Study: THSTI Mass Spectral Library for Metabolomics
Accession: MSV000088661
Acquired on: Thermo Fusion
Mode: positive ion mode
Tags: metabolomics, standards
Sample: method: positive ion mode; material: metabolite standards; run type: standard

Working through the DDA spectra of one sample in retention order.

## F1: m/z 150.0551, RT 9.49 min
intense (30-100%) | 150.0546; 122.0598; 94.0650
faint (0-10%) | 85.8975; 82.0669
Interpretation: C8H8NO2+; most likely C8H7NO2 as [M+H]+. No structure assigned.
Structure candidates for C8H7NO2 [M+H]+, most likely first: 4-Hydroxymandelonitrile, N#CC(O)c1ccc(O)cc1 0.34 | other 0.66
Assigned peaks: 94.0650 C6H8N+ loss of C2O2 | 122.0598 C7H8NO+ loss of CO | 150.0546 precursor

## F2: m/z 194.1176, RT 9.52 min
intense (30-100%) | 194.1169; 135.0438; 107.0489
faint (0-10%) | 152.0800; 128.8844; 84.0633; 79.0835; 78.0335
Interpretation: Ion formula C11H16NO2+; adduct and structure open.
Assigned peaks: 78.0335 C5H4N+ loss of C6H12O2 | 107.0489 C7H7O+ loss of C4H9NO | 135.0438 C8H7O2+ loss of C3H9N | 194.1169 precursor

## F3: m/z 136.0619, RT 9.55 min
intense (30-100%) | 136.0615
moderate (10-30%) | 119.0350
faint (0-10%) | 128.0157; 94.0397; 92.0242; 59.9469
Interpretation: Ion formula C5H6N5+; adduct and structure open.
Assigned peaks: 92.0242 C4H2N3+ loss of CH4N2 | 94.0397 C4H4N3+ loss of CH2N2 | 119.0350 C5H3N4+ loss of NH3 | 136.0615 precursor

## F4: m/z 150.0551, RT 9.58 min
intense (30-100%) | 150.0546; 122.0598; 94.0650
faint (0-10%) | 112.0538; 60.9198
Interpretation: C8H8NO2+; most likely C8H7NO2 as [M+H]+. No structure assigned.
Structure candidates for C8H7NO2 [M+H]+, most likely first: 4-Hydroxymandelonitrile, N#CC(O)c1ccc(O)cc1 0.34 | 6,7-dihydro-1H-indole-2,3-dione, O=C1NC2=C(C=CCC2)C1=O 0.05 | other 0.61
Assigned peaks: 94.0650 C6H8N+ loss of C2O2 | 122.0598 C7H8NO+ loss of CO | 150.0546 precursor

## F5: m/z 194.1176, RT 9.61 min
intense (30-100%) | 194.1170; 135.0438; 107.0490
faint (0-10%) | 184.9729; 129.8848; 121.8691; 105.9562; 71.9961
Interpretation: Ion formula C11H16NO2+; adduct and structure open.
Assigned peaks: 107.0490 C7H7O+ loss of C4H9NO | 135.0438 C8H7O2+ loss of C3H9N | 194.1170 precursor

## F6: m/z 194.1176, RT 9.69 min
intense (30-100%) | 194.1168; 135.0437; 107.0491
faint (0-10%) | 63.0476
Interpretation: Ion formula C11H16NO2+; adduct and structure open.
Assigned peaks: 107.0491 C7H7O+ loss of C4H9NO | 135.0437 C8H7O2+ loss of C3H9N | 194.1168 precursor

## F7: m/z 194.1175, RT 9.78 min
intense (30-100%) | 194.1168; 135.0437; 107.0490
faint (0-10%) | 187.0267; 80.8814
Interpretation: Ion formula C11H16NO2+; adduct and structure open.
Assigned peaks: 107.0490 C7H7O+ loss of C4H9NO | 135.0437 C8H7O2+ loss of C3H9N | 194.1168 precursor

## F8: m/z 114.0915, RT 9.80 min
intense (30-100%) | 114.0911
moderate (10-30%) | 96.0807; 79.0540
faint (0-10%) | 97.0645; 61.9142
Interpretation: C6H12NO+; most likely C6H11NO as [M+H]+. No structure assigned.
Structure candidates for C6H11NO [M+H]+, most likely first: Caprolactam, OC1=NCCCCC1 0.49 | Cyclohexanone oxime, ON=C1CCCCC1 0.20 | (2-amino-1-bicyclo[1.1.1]pentanyl)methanol, NC1C2CC1(CO)C2 0.03 | other 0.28
Assigned peaks: 79.0540 C6H7+ loss of H2O + NH3 | 96.0807 C6H10N+ loss of H2O | 97.0645 C6H9O+ loss of NH3 | 114.0911 precursor

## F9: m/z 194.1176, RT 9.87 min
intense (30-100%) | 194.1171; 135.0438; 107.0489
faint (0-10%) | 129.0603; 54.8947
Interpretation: Ion formula C11H16NO2+; adduct and structure open.
Assigned peaks: 107.0489 C7H7O+ loss of C4H9NO | 135.0438 C8H7O2+ loss of C3H9N | 194.1171 precursor

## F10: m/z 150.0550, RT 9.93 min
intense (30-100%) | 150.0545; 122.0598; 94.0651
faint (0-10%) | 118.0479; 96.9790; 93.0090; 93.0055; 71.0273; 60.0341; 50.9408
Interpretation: C8H8NO2+; most likely C8H7NO2 as [M+H]+. No structure assigned.
Structure candidates for C8H7NO2 [M+H]+, most likely first: 4-Hydroxymandelonitrile, N#CC(O)c1ccc(O)cc1 0.34 | 5,6-dihydro-1H-indole-2,3-dione, O=C1NC2=CCCC=C2C1=O 0.05 | 2H-1,4-Benzoxazin-3(4H)-one, O=C1COc2ccccc2N1 0.04 | other 0.57
Assigned peaks: 94.0651 C6H8N+ loss of C2O2 | 122.0598 C7H8NO+ loss of CO | 150.0545 precursor

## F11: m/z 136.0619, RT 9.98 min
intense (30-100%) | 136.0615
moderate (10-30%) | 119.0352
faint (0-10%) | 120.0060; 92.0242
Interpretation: Ion formula C5H6N5+; adduct and structure open.
Assigned peaks: 92.0242 C4H2N3+ loss of CH4N2 | 119.0352 C5H3N4+ loss of NH3 | 136.0615 precursor

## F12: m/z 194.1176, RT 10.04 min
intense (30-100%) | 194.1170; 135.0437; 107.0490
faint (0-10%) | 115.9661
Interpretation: Ion formula C11H16NO2+; adduct and structure open.
Assigned peaks: 107.0490 C7H7O+ loss of C4H9NO | 135.0437 C8H7O2+ loss of C3H9N | 194.1170 precursor

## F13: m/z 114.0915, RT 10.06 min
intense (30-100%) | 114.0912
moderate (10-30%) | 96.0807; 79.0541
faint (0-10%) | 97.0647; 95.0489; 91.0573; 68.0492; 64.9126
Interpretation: Ion formula C6H12NO+; adduct and structure open.
Assigned peaks: 68.0492 C4H6N+ loss of C2H6O | 79.0541 C6H7+ loss of H2O + NH3 | 96.0807 C6H10N+ loss of H2O | 97.0647 C6H9O+ loss of NH3 | 114.0912 precursor

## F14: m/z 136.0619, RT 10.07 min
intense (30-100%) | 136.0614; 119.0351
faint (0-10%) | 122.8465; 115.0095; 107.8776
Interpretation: Ion formula C5H6N5+; adduct and structure open.
Assigned peaks: 119.0351 C5H3N4+ loss of NH3 | 136.0614 precursor

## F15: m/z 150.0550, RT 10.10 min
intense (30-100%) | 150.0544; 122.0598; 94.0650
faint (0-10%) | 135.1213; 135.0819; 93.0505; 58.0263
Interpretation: C8H8NO2+; most likely C8H7NO2 as [M+H]+. No structure assigned.
Structure candidates for C8H7NO2 [M+H]+, most likely first: 4-Hydroxymandelonitrile, N#CC(O)c1ccc(O)cc1 0.20 | 2H-1,4-Benzoxazin-3(4H)-one, O=C1COc2ccccc2N1 0.03 | other 0.77
Assigned peaks: 94.0650 C6H8N+ loss of C2O2 | 122.0598 C7H8NO+ loss of CO | 150.0544 precursor

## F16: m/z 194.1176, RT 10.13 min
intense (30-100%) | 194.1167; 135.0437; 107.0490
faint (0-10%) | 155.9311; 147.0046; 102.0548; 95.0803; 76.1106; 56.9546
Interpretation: Ion formula C11H16NO2+; adduct and structure open.
Assigned peaks: 102.0548 C4H8NO2+ loss of C7H8 | 107.0490 C7H7O+ loss of C4H9NO | 135.0437 C8H7O2+ loss of C3H9N | 194.1167 precursor

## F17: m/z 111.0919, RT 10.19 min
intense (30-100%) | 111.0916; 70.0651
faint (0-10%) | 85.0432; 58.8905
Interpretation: Ion formula C6H11N2+; adduct and structure open.
Assigned peaks: 70.0651 C4H8N+ loss of C2H3N | 111.0916 precursor

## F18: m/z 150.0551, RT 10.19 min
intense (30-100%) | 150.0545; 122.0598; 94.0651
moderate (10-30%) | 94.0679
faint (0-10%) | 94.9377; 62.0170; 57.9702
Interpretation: C8H8NO2+; most likely C8H7NO2 as [M+H]+. No structure assigned.
Structure candidates for C8H7NO2 [M+H]+, most likely first: 4-Hydroxymandelonitrile, N#CC(O)c1ccc(O)cc1 0.21 | other 0.79
Assigned peaks: 94.0651 C6H8N+ loss of C2O2 | 122.0598 C7H8NO+ loss of CO | 150.0545 precursor
